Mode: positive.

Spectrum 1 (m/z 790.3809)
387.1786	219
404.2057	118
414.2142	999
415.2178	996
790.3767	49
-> C44H56NO12+; most likely C22H26O6 as [2M+NH4]+. No structure assigned. This ion alone may not settle the call. Eluted at 0.5 min.
Peak formulas, by exact mass: 790.3767 precursor | 415.2178 C17H35O11+ | 414.2142 C20H32NO8+ | 404.2057 C22H30NO6+ | 387.1786 C22H27O6+

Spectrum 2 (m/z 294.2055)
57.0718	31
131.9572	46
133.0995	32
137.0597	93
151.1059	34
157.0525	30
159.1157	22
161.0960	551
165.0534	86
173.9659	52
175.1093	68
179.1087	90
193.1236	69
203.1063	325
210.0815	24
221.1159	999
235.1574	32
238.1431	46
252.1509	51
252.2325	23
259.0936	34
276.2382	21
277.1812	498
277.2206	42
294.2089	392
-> Ion formula C17H28NO3+; adduct and structure open. Eluted at 0.9 min.
Peak formulas, by exact mass: 294.2089 precursor | 277.1812 C17H25O3+ | 238.1431 C13H20NO3+ | 221.1159 C13H17O3+ | 193.1236 C12H17O2+ | 165.0534 C9H9O3+ | 161.0960 C11H13O+ | 137.0597 C8H9O2+

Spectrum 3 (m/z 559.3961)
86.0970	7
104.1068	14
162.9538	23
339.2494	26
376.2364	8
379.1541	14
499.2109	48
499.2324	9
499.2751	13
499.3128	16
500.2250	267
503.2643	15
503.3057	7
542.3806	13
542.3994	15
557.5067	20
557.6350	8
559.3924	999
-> No confident match or formula. Eluted at 1.2 min.

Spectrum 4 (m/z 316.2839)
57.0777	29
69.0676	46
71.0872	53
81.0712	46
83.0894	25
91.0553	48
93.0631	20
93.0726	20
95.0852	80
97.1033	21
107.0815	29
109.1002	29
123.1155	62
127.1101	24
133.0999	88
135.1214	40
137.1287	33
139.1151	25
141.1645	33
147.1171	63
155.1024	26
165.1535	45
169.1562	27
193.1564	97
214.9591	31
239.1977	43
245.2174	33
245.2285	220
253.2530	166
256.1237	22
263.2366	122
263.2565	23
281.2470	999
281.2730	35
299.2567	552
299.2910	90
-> C18H38NO3+; most likely C18H34O3 as [M+NH4]+. No structure assigned. Likely class: Fatty Acyls. Eluted at 1.0 min.
Peak formulas, by exact mass: 299.2567 C18H35O3+ | 281.2470 C18H33O2+ | 263.2366 C18H31O+ | 253.2530 C17H33O+ | 147.1171 C11H15+ | 95.0852 C7H11+ | 91.0553 C7H7+
Ranked candidates for C18H34O3 [M+NH4]+: 10-Oxooctadecanoic acid, CCCCCCCCC(=O)CCCCCCCCC(=O)O (19%) | FA 18:1+1O, CCCCCCCCC1OC1CCCCCCCC(=O)O (13%) | 9-Oxooctadecanoic acid, CCCCCCCCCC(=O)CCCCCCCC(=O)O (10%) | 8-oxo-octadecanoic acid, CCCCCCCCCCC(=O)CCCCCCC(=O)O (3%) | 12-Oxooctadecanoic acid, CCCCCCC(=O)CCCCCCCCCCC(=O)O (3%) | something else (52%)

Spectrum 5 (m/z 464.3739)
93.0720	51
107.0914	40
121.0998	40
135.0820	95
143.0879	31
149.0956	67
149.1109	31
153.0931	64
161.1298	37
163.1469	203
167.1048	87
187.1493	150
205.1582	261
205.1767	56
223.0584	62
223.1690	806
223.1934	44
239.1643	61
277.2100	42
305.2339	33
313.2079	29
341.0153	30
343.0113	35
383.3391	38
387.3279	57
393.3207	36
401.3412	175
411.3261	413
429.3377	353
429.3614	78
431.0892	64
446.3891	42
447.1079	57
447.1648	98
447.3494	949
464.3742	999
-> Ion formula probably C28H50NO4+. Eluted at 1.5 min.
Peak formulas, by exact mass: 464.3742 precursor | 447.3494 C28H47O4+ | 429.3377 C28H45O3+ | 411.3261 C28H43O2+ | 401.3412 C27H45O2+ | 387.3279 C26H43O2+ | 239.1643 C14H23O3+ | 223.1690 C14H23O2+ | 205.1582 C14H21O+ | 187.1493 C14H19+ | 163.1469 C12H19+ | 149.0956 C10H13O+

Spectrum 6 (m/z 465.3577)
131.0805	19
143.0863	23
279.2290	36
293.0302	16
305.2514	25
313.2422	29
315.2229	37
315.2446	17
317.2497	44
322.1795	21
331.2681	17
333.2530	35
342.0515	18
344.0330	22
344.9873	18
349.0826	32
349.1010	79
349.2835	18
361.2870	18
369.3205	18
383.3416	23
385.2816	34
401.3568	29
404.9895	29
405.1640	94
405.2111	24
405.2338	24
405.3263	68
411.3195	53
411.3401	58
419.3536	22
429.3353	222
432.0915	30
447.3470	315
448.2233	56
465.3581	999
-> Ion formula C28H49O5+; adduct and structure open. Eluted at 0.9 min.
Peak formulas, by exact mass: 465.3581 precursor | 447.3470 C28H47O4+ | 429.3353 C28H45O3+ | 419.3536 C27H47O3+ | 361.2870 C27H37+ | 317.2497 C21H33O2+ | 143.0863 C11H11+

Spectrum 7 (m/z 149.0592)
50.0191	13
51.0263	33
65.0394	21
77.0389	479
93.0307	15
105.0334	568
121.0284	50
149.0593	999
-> Ion formula C9H9O2+; adduct and structure open. Eluted at 0.6 min.
Peak formulas, by exact mass: 149.0593 precursor | 121.0284 C7H5O2+ | 105.0334 C7H5O+ | 77.0389 C6H5+

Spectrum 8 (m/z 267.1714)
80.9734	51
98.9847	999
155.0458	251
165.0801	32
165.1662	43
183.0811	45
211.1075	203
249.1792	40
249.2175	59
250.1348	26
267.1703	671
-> Tributyl phosphate, CCCCOP(=O)(OCCCC)OCCCC; C12H27O4P, [M+H]+. No standard was run. Likely class: Organic phosphoric acids and derivatives. Eluted at 1.1 min.
Peak formulas, by exact mass: 267.1703 precursor | 155.0458 C4H12O4P+ | 98.9847 H4O4P+ | 80.9734 H2O3P+
Ranked candidates for C12H27O4P [M+H]+: Tributyl phosphate, CCCCOP(=O)(OCCCC)OCCCC (91%) | something else (9%)

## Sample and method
Sample origin: Homo sapiens
Sample metadata: material: plasma
Data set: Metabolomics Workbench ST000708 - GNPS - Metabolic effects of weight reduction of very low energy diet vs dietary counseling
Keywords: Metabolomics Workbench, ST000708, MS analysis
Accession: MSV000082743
